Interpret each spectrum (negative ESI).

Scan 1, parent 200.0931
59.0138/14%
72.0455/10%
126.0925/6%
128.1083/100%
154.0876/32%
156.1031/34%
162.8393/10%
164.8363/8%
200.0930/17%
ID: The ion is C9H14NO4-. Collision energy 27.5.
Assigned peaks: 59.0138 C2H3O2-; 72.0455 C3H6NO-; 126.0925 C7H12NO-; 128.1083 C7H14NO-; 154.0876 C8H12NO2-; 156.1031 C8H14NO2-; 200.0930 C9H14NO4- (precursor)

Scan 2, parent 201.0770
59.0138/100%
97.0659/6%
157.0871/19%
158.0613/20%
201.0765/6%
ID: C9H13O5-; most likely C9H14O5 as [M-H]-. No structure assigned. Collision energy 27.5.
Assigned peaks: 59.0138 C2H3O2-; 97.0659 C6H9O-; 157.0871 C8H13O3-; 201.0765 C9H13O5- (precursor)

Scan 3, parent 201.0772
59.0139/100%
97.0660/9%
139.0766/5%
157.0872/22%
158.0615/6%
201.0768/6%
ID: C9H13O5-; most likely C9H14O5 as [M-H]-. No structure assigned. Collision energy 27.5.
Assigned peaks: 59.0139 C2H3O2-; 97.0660 C6H9O-; 139.0766 C8H11O2-; 157.0872 C8H13O3-; 201.0768 C9H13O5- (precursor)

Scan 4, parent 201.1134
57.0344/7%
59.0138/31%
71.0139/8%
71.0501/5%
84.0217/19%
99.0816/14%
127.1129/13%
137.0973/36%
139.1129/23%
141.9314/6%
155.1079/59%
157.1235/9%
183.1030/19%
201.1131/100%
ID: The ion is C10H17O4-. Collision energy 27.5.
Assigned peaks: 57.0344 C3H5O-; 59.0138 C2H3O2-; 71.0139 C3H3O2-; 71.0501 C4H7O-; 99.0816 C6H11O-; 127.1129 C8H15O-; 137.0973 C9H13O-; 139.1129 C9H15O-; 155.1079 C9H15O2-; 157.1235 C9H17O2-; 183.1030 C10H15O3-; 201.1131 C10H17O4- (precursor)

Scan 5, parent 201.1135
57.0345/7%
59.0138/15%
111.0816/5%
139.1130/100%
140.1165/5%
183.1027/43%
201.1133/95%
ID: Level 2: Sebacic acid | C10H18O4 | [M-H]- | O=C(O)CCCCCCCCC(=O)O Shorthand FA 10:1;O2. Compound class: Fatty Acyls. Collision energy 27.5.
Assigned peaks: 57.0345 C3H5O-; 111.0816 C7H11O-; 139.1130 C9H15O-; 183.1027 C10H15O3-; 201.1133 C10H17O4- (precursor)

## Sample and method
Study organism: Lygodium japonicum
Mass spectrometer: Q Exactive
Title: Reference metabolome of Lygodium japonicum, several tissues, redundant spectra removed
